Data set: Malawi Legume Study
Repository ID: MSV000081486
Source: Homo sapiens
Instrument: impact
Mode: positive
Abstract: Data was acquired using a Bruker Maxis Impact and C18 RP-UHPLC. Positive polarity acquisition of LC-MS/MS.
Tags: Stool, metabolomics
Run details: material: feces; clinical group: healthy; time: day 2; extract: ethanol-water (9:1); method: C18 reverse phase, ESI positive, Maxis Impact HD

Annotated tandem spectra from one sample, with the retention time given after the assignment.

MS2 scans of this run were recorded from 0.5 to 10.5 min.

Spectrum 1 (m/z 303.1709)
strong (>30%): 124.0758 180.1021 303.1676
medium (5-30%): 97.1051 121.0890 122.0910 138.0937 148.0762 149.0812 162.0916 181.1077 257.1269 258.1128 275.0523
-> Likely formula C17H22N2O3 ([M+H]+, ion C17H23N2O3+). Estimated probability 0.96. It comes off at 3.22 min.
Assigned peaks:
  124.0758: C7H10NO+ loss of C10H13NO2
  148.0762: C9H10NO+ loss of C8H13NO2
  162.0916: C10H12NO+ loss of C7H11NO2
  180.1021: C10H14NO2+ loss of C7H9NO
  257.1269: C15H17N2O2+ loss of C2H6O
  258.1128: C15H16NO3+ loss of C2H7N
  303.1676: precursor

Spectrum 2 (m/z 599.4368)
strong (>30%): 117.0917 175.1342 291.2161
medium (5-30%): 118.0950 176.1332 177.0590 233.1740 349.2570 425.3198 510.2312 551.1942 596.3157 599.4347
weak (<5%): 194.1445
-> [M+H]+ of C30H62O11: PPG (10), CC(O)COC(C)COC(C)COC(C)COC(C)COC(C)COC(C)COC(C)COC(C)COC(C)CO, or an isomer much like it. Estimated probability 0.92. It comes off at 4.86 min.
Structure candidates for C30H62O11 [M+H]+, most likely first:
  PPG (10), CC(O)COC(C)COC(C)COC(C)COC(C)COC(C)COC(C)COC(C)COC(C)COC(C)CO (0.42)
  CC(O)COC(C)COC(C)COC(C)COC(C)COCC(C)OCC(C)OCC(C)OCC(C)OCC(C)O (0.13)
  not listed (0.45)
Assigned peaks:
  117.0917: C6H13O2+
  175.1342: C9H19O3+
  233.1740: C12H25O4+
  291.2161: C15H31O5+
  349.2570: C18H37O6+
  599.4347: precursor

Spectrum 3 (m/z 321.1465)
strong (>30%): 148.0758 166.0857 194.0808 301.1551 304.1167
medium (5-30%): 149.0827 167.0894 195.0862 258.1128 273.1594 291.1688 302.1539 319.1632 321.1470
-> Ion formula C16H21N2O5+; adduct and structure open. Estimated probability 0.92. It comes off at 3.23 min.
Assigned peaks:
  148.0758: C9H10NO+ loss of C7H11NO4
  166.0857: C9H12NO2+ loss of C7H9NO3
  194.0808: C10H12NO3+ loss of C6H9NO2
  258.1128: C15H16NO3+ loss of CH5NO2
  304.1167: C16H18NO5+ loss of NH3
  321.1470: precursor

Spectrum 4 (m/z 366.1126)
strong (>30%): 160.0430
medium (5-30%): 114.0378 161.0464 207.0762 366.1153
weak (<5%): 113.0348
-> Level 3: related to the [M+H]+ ion of Phenethicillin, CC(Oc1ccccc1)C(=O)NC1C(=O)N2C1SC(C)(C)C2C(=O)O, with +N -CH (+0.9952 Da). Likely C16H19N3O5S, observed as [M+H]+. The link is tentative. It comes off at 2.15 min.
Assigned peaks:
  113.0348: C4H5N2O2+
  114.0378: C5H8NS+
  160.0430: C6H10NO2S+
  207.0762: C10H11N2O3+ loss of C6H9NO2S
  366.1153: precursor

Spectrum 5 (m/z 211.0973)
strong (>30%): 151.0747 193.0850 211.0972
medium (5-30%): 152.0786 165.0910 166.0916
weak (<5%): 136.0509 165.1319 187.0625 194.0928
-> Likely formula C11H14O4 ([M+H]+, ion C11H15O4+). Class: Phenylpropanoic acids. Estimated probability 0.96. It comes off at 3.49 min.
Structure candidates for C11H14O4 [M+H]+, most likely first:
  3-(3,5-dimethoxyphenyl)propanoic acid, COc1cc(CCC(=O)O)cc(OC)c1 (0.38)
  not listed (0.62)
Assigned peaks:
  151.0747: C9H11O2+ loss of C2H4O2
  165.0910: C10H13O2+ loss of CH2O2
  193.0850: C11H13O3+ loss of H2O
  211.0972: precursor

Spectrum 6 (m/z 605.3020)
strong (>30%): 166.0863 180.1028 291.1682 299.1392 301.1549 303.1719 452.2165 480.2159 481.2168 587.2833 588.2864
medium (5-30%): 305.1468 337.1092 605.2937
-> Likely formula C33H40N4O7 ([M+H]+, ion C33H41N4O7+). Class: Tetrapyrroles and derivatives. Estimated probability 0.93. It comes off at 4.17 min.
Assigned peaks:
  166.0863: C9H12NO2+
  180.1028: C10H14NO2+
  299.1392: C17H19N2O3+
  301.1549: C17H21N2O3+
  303.1719: C17H23N2O3+
  305.1468: C11H21N4O6+
  337.1092: C20H17O5+
  452.2165: C25H30N3O5+ loss of C8H11NO2
  587.2833: C33H39N4O6+ loss of H2O
  605.2937: precursor

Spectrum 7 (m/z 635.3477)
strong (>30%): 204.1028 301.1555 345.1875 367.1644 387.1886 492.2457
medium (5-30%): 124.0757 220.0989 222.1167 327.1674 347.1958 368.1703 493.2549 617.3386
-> Level 4: C38H45F3N2O3 | [M+H]+. It comes off at 4.27 min.
Assigned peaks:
  301.1555: C17H21N2O3+
  493.2549: C31H35F2O3+ loss of C7H11FN2
  617.3386: C38H44F3N2O2+ loss of H2O

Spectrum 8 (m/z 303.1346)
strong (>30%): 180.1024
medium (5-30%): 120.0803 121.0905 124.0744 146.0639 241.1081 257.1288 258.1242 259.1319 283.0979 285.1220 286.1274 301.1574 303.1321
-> Likely formula C16H18N2O4 ([M+H]+, ion C16H19N2O4+). Estimated probability 0.91. It comes off at 3.26 min.
Assigned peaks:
  120.0803: C8H10N+ loss of C8H9NO4
  180.1024: C10H14NO2+ loss of C6H5NO2
  257.1288: C15H17N2O2+ loss of CH2O2
  285.1220: C16H17N2O3+ loss of H2O
  303.1321: precursor

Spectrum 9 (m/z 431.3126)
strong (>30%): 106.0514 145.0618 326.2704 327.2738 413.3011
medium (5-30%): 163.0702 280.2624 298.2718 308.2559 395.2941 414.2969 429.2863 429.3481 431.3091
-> Likely formula C22H42N2O6 ([M+H]+, ion C22H43N2O6+). Class: Carboxylic acids and derivatives. Estimated probability 0.94. It comes off at 5.91 min.
Structure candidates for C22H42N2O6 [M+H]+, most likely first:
  N-3-hydroxy-13-methyl-hexadecanoyl glycyl-serine, CC(C)CCCCCCCCCCCC(O)CC(=O)NCC(=O)NC(CO)C(=O)O (0.46)
  CCCCCCCCCCCCCCC(O)CC(=O)NCC(=O)NC(CO)C(=O)O (in silico) (0.04)
  not listed (0.50)
Assigned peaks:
  145.0618: C5H9N2O3+
  163.0702: C5H11N2O4+
  280.2624: C18H34NO+ loss of C4H9NO5
  298.2718: C18H36NO2+ loss of C4H7NO4
  326.2704: C19H36NO3+ loss of C3H7NO3
  413.3011: C22H41N2O5+ loss of H2O
  431.3091: precursor

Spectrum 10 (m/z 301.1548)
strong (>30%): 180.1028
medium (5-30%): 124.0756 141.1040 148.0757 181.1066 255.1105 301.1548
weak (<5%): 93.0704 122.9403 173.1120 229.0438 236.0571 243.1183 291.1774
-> Likely formula C17H20N2O3 ([M+H]+, ion C17H21N2O3+). Estimated probability 0.94. It comes off at 3.20 min.
Assigned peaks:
  93.0704: C7H9+
  124.0756: C7H10NO+ loss of C10H11NO2
  148.0757: C9H10NO+ loss of C8H11NO2
  180.1028: C10H14NO2+ loss of C7H7NO
  301.1548: precursor

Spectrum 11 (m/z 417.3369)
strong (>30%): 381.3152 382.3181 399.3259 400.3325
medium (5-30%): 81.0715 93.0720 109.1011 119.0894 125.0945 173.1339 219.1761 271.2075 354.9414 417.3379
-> Ion formula C27H45O3+; adduct and structure open. Estimated probability 1.00. It comes off at 4.96 min.
Structure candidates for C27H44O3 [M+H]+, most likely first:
  Secalciferol, C=C1CCC(O)CC1=CC=C1CCCC2(C)C1CCC2C(C)CCC(O)C(C)(C)O (0.34)
  5alpha,8alpha-epidioxycholest-6-en-3beta-ol, CC(C)CCCC(C)C1CCC2C1(C)CCC1C23C=CC2(CC(O)CCC12C)OO3 (0.08)
  not listed (0.58)
Assigned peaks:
  109.1011: C8H13+
  173.1339: C13H17+
  219.1761: C15H23O+ loss of C12H22O2
  271.2075: C19H27O+ loss of C8H18O2
  381.3152: C27H41O+ loss of 2 H2O
  399.3259: C27H43O2+ loss of H2O
  417.3379: precursor

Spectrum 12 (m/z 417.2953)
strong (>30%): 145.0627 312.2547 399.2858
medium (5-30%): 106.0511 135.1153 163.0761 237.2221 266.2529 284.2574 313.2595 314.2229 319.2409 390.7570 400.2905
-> Likely formula C21H40N2O6 ([M+H]+, ion C21H41N2O6+). Estimated probability 0.93. It comes off at 5.63 min.
Structure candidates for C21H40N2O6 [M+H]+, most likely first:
  CCCCCCCCCCCCCC(O)CC(=O)NCC(=O)NC(CO)C(=O)O (in silico) (0.20)
  CC(C)CCCCCCCCCCC(O)CC(=O)NCC(=O)NC(CO)C(=O)O (in silico) (0.04)
  not listed (0.76)
Assigned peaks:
  106.0511: C3H8NO3+
  163.0761: C10H11O2+
  237.2221: C16H29O+ loss of C5H12N2O5
  284.2574: C17H34NO2+ loss of C4H7NO4
  312.2547: C18H34NO3+ loss of C3H7NO3
  399.2858: C21H39N2O5+ loss of H2O
